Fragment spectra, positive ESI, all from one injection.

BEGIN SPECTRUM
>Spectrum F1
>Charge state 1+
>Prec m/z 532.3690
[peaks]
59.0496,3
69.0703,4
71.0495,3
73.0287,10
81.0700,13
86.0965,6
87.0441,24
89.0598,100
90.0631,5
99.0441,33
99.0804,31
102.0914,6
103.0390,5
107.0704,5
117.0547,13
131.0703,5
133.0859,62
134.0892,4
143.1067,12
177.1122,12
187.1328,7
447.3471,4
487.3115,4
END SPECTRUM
Ion C24H54NO11+, likely [M+NH4]+ of C24H50O11; structure open. Class: Organooxygen compounds. (p = 0.94). Observed at 2.3 min.
Peak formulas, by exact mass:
  487.3115 = C22H47O11+ (loss of C2H7N)
  187.1328 = C10H19O3+
  177.1122 = C8H17O4+
  143.1067 = C8H15O2+
  131.0703 = C6H11O3+
  117.0547 = C5H9O3+
  107.0704 = C4H11O3+
  103.0390 = C4H7O3+
  99.0804 = C6H11O+
  99.0441 = C5H7O2+
  89.0598 = C4H9O2+
  87.0441 = C4H7O2+
  81.0700 = C6H9+
  73.0287 = C3H5O2+
  69.0703 = C5H9+
Ranked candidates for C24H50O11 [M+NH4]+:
  CCCCOCCOCCOCCOCCOCCOCCOCCOCCOCCOCCO 0.10
  CC(C)CC(O)COCCOCCOCCOCCOCCOCCOCCOCCOCCO 0.04
  something else 0.86

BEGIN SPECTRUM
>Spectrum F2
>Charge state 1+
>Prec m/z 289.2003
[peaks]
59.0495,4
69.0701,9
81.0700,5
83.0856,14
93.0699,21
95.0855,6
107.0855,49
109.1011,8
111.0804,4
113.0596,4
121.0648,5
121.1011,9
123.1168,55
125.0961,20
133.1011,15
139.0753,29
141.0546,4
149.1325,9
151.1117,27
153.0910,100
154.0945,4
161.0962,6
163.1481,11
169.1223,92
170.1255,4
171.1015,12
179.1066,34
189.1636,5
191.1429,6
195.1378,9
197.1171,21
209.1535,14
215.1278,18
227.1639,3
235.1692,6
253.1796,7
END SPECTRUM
Ion C15H29O5+, likely [M+H]+ of C15H28O5; structure open. (p = 0.91). Observed at 2.1 min.
Peak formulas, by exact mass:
  253.1796 = C15H25O3+ (loss of 2 H2O)
  235.1692 = C15H23O2+ (loss of 3 H2O)
  215.1278 = C11H19O4+ (loss of C4H10O)
  209.1535 = C13H21O2+ (loss of C2H8O3)
  195.1378 = C12H19O2+ (loss of C3H10O3)
  191.1429 = C13H19O+ (loss of C2H10O4)
  189.1636 = C14H21+
  171.1015 = C9H15O3+
  169.1223 = C10H17O2+
  163.1481 = C12H19+
  153.0910 = C9H13O2+
  151.1117 = C10H15O+
  149.1325 = C11H17+
  139.0753 = C8H11O2+
  125.0961 = C8H13O+
  123.1168 = C9H15+
  121.1011 = C9H13+
  121.0648 = C8H9O+
  111.0804 = C7H11O+
  109.1011 = C8H13+
  107.0855 = C8H11+
  95.0855 = C7H11+
  93.0699 = C7H9+
  83.0856 = C6H11+
  81.0700 = C6H9+
  69.0701 = C5H9+
  59.0495 = C3H7O+

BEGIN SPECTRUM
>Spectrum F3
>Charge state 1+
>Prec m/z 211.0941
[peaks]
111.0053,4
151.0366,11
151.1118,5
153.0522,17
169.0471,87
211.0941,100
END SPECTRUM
Ion C9H16NaO4+, likely [M+Na]+ of C9H16O4; structure open. (p = 0.96). Observed at 2.1 min.
Peak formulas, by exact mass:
  211.0941 = C9H16NaO4+ precursor
  169.0471 = C6H10NaO4+ (loss of C3H6)
  153.0522 = C6H10NaO3+ (loss of C3H6O)
  151.0366 = C6H8NaO3+ (loss of C3H8O)
  111.0053 = C3H4NaO3+

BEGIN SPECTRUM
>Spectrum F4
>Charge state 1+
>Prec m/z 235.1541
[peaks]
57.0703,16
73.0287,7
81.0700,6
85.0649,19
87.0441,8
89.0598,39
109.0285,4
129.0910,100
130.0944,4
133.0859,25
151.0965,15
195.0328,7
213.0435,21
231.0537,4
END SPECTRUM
The ion is C11H23O5+. Class: Organooxygen compounds. (p = 1.00). Observed at 1.9 min.
Peak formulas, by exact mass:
  151.0965 = C6H15O4+ (loss of C5H8O)
  129.0910 = C7H13O2+
  109.0285 = C6H5O2+
  89.0598 = C4H9O2+
  87.0441 = C4H7O2+
  85.0649 = C5H9O+
  81.0700 = C6H9+
  73.0287 = C3H5O2+
  57.0703 = C4H9+

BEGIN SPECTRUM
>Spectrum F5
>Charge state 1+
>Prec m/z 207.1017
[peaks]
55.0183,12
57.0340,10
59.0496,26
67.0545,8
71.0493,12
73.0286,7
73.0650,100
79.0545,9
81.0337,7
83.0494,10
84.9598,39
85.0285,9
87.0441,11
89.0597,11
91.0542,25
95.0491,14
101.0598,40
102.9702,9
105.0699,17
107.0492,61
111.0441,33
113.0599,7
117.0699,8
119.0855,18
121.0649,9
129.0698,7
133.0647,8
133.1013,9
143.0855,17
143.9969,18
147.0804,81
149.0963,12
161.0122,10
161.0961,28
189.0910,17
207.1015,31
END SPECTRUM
The ion is C12H15O3+. (p = 1.00). Observed at 2.1 min.
Peak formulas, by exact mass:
  207.1015 = C12H15O3+ precursor
  189.0910 = C12H13O2+ (loss of H2O)
  161.0961 = C11H13O+ (loss of CH2O2)
  149.0963 = C10H13O+ (loss of C2H2O2)
  147.0804 = C10H11O+ (loss of C2H4O2)
  143.0855 = C11H11+ (loss of CH2O2 + H2O)
  133.0647 = C9H9O+ (loss of C3H6O2)
  129.0698 = C10H9+ (loss of C2H6O3)
  121.0649 = C8H9O+ (loss of C4H6O2)
  119.0855 = C9H11+ (loss of C3H4O3)
  117.0699 = C9H9+ (loss of C3H6O3)
  113.0599 = C6H9O2+ (loss of C6H6O)
  111.0441 = C6H7O2+ (loss of C6H8O)
  107.0492 = C7H7O+
  105.0699 = C8H9+
  101.0598 = C5H9O2+
  95.0491 = C6H7O+
  91.0542 = C7H7+
  87.0441 = C4H7O2+
  85.0285 = C4H5O2+
  83.0494 = C5H7O+
  81.0337 = C5H5O+
  79.0545 = C6H7+
  73.0650 = C4H9O+
  73.0286 = C3H5O2+
  71.0493 = C4H7O+
  67.0545 = C5H7+
  59.0496 = C3H7O+
  57.0340 = C3H5O+
  55.0183 = C3H3O+

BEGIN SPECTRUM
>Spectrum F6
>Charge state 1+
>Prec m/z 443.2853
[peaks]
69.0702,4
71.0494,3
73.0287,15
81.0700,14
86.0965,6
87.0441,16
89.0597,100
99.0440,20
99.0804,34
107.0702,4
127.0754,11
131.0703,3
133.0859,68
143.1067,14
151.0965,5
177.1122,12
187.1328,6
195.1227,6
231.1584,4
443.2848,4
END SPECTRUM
Ion C20H43O10+, likely [M+H]+ of C20H42O10; structure open. (p = 0.95). Observed at 2.3 min.
Peak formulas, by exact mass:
  443.2848 = C20H43O10+ precursor
  195.1227 = C8H19O5+
  187.1328 = C10H19O3+
  177.1122 = C8H17O4+
  151.0965 = C6H15O4+
  143.1067 = C8H15O2+
  127.0754 = C7H11O2+
  107.0702 = C4H11O3+
  99.0804 = C6H11O+
  99.0440 = C5H7O2+
  89.0597 = C4H9O2+
  87.0441 = C4H7O2+
  81.0700 = C6H9+
  73.0287 = C3H5O2+
Ranked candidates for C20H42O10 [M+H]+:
  CCC(CO)(COCCOCCOCCO)COCCOCCOCCOCCO (in silico) 0.08
  CCC(COCCOCCO)(COCCOCCO)COCCOCCOCCO 0.07
  CCC(O)COCCOCCOCCOCCOCCOCCOCCOCCO 0.04
  OCCOCCOCCOCCOCCCCC(O)COCCOCCOCCO (in silico) 0.03
  something else 0.78

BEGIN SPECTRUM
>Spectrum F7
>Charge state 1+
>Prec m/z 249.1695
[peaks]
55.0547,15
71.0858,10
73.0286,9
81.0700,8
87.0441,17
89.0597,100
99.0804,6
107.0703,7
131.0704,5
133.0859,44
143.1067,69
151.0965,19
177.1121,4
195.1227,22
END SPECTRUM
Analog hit: Tetraethyleneglycol monobutyl ether | CCCCOCCOCCOCCOCCO | [M+H]+ | delta -2.0157 | -H2. Ion C12H25O5+, neutral C12H24O5. Suggests two fewer hydrogens (one more ring or double bond). The formula is firmer than the structure. Observed at 2.3 min.
Peak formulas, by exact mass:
  195.1227 = C8H19O5+ (loss of C4H6)
  177.1121 = C8H17O4+ (loss of C4H8O)
  151.0965 = C6H15O4+ (loss of C6H10O)
  143.1067 = C8H15O2+
  131.0704 = C6H11O3+
  107.0703 = C4H11O3+
  99.0804 = C6H11O+
  89.0597 = C4H9O2+
  87.0441 = C4H7O2+
  81.0700 = C6H9+
  55.0547 = C4H7+

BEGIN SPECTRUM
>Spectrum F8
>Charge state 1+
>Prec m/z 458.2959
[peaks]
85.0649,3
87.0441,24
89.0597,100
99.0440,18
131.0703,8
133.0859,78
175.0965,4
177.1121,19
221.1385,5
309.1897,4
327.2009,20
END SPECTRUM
Ion C20H44NO10+, likely [M+NH4]+ of C20H40O10; structure open. (p = 0.95). Observed at 2.3 min.
Peak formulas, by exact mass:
  327.2009 = C14H31O8+
  221.1385 = C10H21O5+
  177.1121 = C8H17O4+
  175.0965 = C8H15O4+
  131.0703 = C6H11O3+
  99.0440 = C5H7O2+
  89.0597 = C4H9O2+
  87.0441 = C4H7O2+

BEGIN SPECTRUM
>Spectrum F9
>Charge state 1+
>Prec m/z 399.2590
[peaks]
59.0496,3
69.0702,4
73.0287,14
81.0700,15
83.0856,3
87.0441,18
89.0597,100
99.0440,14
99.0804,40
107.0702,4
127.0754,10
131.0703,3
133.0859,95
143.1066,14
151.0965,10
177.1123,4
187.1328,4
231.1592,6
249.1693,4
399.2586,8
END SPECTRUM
Ion C18H39O9+, likely [M+H]+ of C18H38O9; structure open. Class: Organooxygen compounds. (p = 0.99). Observed at 2.2 min.
Peak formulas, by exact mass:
  399.2586 = C18H39O9+ precursor
  249.1693 = C12H25O5+
  187.1328 = C10H19O3+
  177.1123 = C8H17O4+
  151.0965 = C6H15O4+
  143.1066 = C8H15O2+
  127.0754 = C7H11O2+
  107.0702 = C4H11O3+
  99.0804 = C6H11O+
  99.0440 = C5H7O2+
  89.0597 = C4H9O2+
  87.0441 = C4H7O2+
  81.0700 = C6H9+
  73.0287 = C3H5O2+
Ranked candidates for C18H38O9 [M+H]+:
  CCC(CO)(COCCOCCOCCO)COCCOCCOCCO (in silico) 0.08
  CCC(COCCOCCO)(COCCOCCO)COCCOCCO 0.05
  something else 0.87

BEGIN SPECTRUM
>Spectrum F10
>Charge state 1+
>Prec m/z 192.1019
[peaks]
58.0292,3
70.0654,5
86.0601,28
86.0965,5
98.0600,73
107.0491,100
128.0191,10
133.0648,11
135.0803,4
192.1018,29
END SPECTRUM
The ion is C11H14NO2+. (p = 1.00). Observed at 1.9 min.
Peak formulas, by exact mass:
  192.1018 = C11H14NO2+ precursor
  133.0648 = C9H9O+ (loss of C2H5NO)
  107.0491 = C7H7O+ (loss of C4H7NO)
  98.0600 = C5H8NO+ (loss of C6H6O)
  86.0601 = C4H8NO+
  70.0654 = C4H8N+

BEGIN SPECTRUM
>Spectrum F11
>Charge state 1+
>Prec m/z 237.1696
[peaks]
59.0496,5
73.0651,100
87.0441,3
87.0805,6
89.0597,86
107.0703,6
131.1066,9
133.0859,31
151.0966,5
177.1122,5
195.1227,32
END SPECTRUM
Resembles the [M+H]+ spectrum of Tetraethyleneglycol monobutyl ether (CCCCOCCOCCOCCOCCO, m/z 251.1853); the precursor differs by -CH2. That gives C11H24O5 ([M+H]+). The link is tentative. Observed at 2.0 min.
Peak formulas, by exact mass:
  195.1227 = C8H19O5+ (loss of C3H6)
  177.1122 = C8H17O4+ (loss of C3H8O)
  151.0966 = C6H15O4+ (loss of C5H10O)
  131.1066 = C7H15O2+
  107.0703 = C4H11O3+
  89.0597 = C4H9O2+
  87.0805 = C5H11O+
  87.0441 = C4H7O2+
  73.0651 = C4H9O+
  59.0496 = C3H7O+

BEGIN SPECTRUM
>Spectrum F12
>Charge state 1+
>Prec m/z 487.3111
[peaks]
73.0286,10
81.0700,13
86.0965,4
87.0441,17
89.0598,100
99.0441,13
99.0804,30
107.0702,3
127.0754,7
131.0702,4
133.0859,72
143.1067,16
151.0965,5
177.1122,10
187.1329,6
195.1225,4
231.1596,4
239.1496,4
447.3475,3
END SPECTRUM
Ion C22H47O11+, likely [M+H]+ of C22H46O11; structure open. Class: Organooxygen compounds. (p = 0.97). Observed at 2.3 min.
Peak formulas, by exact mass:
  195.1225 = C8H19O5+
  187.1329 = C10H19O3+
  177.1122 = C8H17O4+
  151.0965 = C6H15O4+
  143.1067 = C8H15O2+
  127.0754 = C7H11O2+
  99.0804 = C6H11O+
  99.0441 = C5H7O2+
  89.0598 = C4H9O2+
  87.0441 = C4H7O2+
  81.0700 = C6H9+
  73.0286 = C3H5O2+

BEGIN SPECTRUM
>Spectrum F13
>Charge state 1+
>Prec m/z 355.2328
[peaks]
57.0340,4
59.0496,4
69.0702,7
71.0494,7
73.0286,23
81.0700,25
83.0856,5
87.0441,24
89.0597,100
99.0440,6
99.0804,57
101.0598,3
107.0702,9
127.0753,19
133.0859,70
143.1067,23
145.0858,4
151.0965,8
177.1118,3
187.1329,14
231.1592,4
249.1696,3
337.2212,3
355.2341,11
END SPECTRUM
Ion C16H35O8+, likely [M+H]+ of C16H34O8; structure open. Class: Organooxygen compounds. (p = 0.97). Observed at 2.1 min.
Peak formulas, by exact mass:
  355.2341 = C16H35O8+ precursor
  187.1329 = C10H19O3+
  151.0965 = C6H15O4+
  143.1067 = C8H15O2+
  127.0753 = C7H11O2+
  107.0702 = C4H11O3+
  99.0804 = C6H11O+
  99.0440 = C5H7O2+
  89.0597 = C4H9O2+
  87.0441 = C4H7O2+
  83.0856 = C6H11+
  81.0700 = C6H9+
  73.0286 = C3H5O2+
  71.0494 = C4H7O+
  69.0702 = C5H9+
Ranked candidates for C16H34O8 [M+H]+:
  CCC(CO)(COCCOCCO)COCCOCCOCCO (in silico) 0.15
  something else 0.85

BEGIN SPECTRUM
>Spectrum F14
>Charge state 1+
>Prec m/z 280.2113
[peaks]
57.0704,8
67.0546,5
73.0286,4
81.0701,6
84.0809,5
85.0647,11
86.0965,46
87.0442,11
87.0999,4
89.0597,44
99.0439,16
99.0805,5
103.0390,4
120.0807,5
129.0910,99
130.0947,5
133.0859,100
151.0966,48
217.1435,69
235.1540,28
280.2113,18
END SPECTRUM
The ion is C13H30NO5+. (p = 0.93). Observed at 1.9 min.
Peak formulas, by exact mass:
  280.2113 = C13H30NO5+ precursor
  235.1540 = C11H23O5+ (loss of C2H7N)
  217.1435 = C11H21O4+ (loss of C2H9NO)
  151.0966 = C6H15O4+
  129.0910 = C7H13O2+
  103.0390 = C4H7O3+
  99.0805 = C6H11O+
  99.0439 = C5H7O2+
  89.0597 = C4H9O2+
  87.0442 = C4H7O2+
  85.0647 = C5H9O+
  81.0701 = C6H9+
  73.0286 = C3H5O2+
  67.0546 = C5H7+
  57.0704 = C4H9+

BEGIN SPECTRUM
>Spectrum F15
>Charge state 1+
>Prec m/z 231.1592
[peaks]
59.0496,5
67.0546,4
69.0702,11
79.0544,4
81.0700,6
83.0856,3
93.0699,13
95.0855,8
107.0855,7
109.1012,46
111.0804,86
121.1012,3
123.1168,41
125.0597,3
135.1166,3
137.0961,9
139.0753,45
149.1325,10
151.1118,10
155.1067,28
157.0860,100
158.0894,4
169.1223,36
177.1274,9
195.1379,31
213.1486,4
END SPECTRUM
Ion C12H23O4+, likely [M+H]+ of C12H22O4; structure open. (p = 0.99). Observed at 1.9 min.
Peak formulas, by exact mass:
  213.1486 = C12H21O3+ (loss of H2O)
  195.1379 = C12H19O2+ (loss of 2 H2O)
  177.1274 = C12H17O+ (loss of 3 H2O)
  169.1223 = C10H17O2+ (loss of C2H6O2)
  157.0860 = C8H13O3+ (loss of C4H10O)
  155.1067 = C9H15O2+ (loss of C3H8O2)
  151.1118 = C10H15O+ (loss of C2H8O3)
  149.1325 = C11H17+ (loss of CH6O4)
  137.0961 = C9H13O+ (loss of C3H10O3)
  123.1168 = C9H15+
  111.0804 = C7H11O+
  109.1012 = C8H13+
  107.0855 = C8H11+
  95.0855 = C7H11+
  93.0699 = C7H9+
  81.0700 = C6H9+
  69.0702 = C5H9+
  67.0546 = C5H7+
  59.0496 = C3H7O+

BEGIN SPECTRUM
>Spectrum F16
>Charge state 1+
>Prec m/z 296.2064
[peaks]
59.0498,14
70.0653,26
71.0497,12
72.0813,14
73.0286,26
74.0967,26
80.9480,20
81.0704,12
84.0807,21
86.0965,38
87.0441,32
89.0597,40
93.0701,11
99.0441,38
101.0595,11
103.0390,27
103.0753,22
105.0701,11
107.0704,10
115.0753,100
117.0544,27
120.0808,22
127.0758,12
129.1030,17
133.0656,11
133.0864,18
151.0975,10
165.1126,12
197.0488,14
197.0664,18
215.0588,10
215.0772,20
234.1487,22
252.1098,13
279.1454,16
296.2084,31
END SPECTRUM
The ion is C13H30NO6+. This ion alone may not settle the call. (p = 0.97). Observed at 1.9 min.
Peak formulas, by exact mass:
  296.2084 = C13H30NO6+ precursor
  165.1126 = C7H17O4+
  151.0975 = C6H15O4+
  133.0656 = C9H9O+
  127.0758 = C7H11O2+
  120.0808 = C8H10N+
  117.0544 = C5H9O3+
  115.0753 = C6H11O2+
  107.0704 = C4H11O3+
  105.0701 = C8H9+
  103.0753 = C5H11O2+
  103.0390 = C4H7O3+
  101.0595 = C5H9O2+
  99.0441 = C5H7O2+
  93.0701 = C7H9+
  89.0597 = C4H9O2+
  87.0441 = C4H7O2+
  86.0965 = C5H12N+
  84.0807 = C5H10N+
  81.0704 = C6H9+
  74.0967 = C4H12N+
  73.0286 = C3H5O2+
  72.0813 = C4H10N+
  71.0497 = C4H7O+
  70.0653 = C4H8N+
  59.0498 = C3H7O+

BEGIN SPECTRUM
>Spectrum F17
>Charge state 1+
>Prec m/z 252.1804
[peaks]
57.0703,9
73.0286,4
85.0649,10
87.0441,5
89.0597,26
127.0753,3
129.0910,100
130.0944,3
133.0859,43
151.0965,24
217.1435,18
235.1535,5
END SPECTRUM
The ion is C11H26NO5+. Class: Organooxygen compounds. (p = 1.00). Observed at 1.9 min.
Peak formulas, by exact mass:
  235.1535 = C11H23O5+ (loss of NH3)
  217.1435 = C11H21O4+ (loss of H2O + NH3)
  151.0965 = C6H15O4+
  129.0910 = C7H13O2+
  89.0597 = C4H9O2+
  87.0441 = C4H7O2+
  85.0649 = C5H9O+
  57.0703 = C4H9+

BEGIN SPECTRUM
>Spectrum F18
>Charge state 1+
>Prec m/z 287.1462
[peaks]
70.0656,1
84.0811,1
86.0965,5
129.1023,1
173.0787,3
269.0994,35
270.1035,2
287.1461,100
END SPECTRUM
Unassigned. Observed at 1.8 min.

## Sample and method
Source given for the study: environmental samples
Mass spectrometer: Q Exactive
Preparation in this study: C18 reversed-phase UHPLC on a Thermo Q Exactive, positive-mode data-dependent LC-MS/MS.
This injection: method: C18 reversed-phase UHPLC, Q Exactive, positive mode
Study: EMP 500 Metabolomics
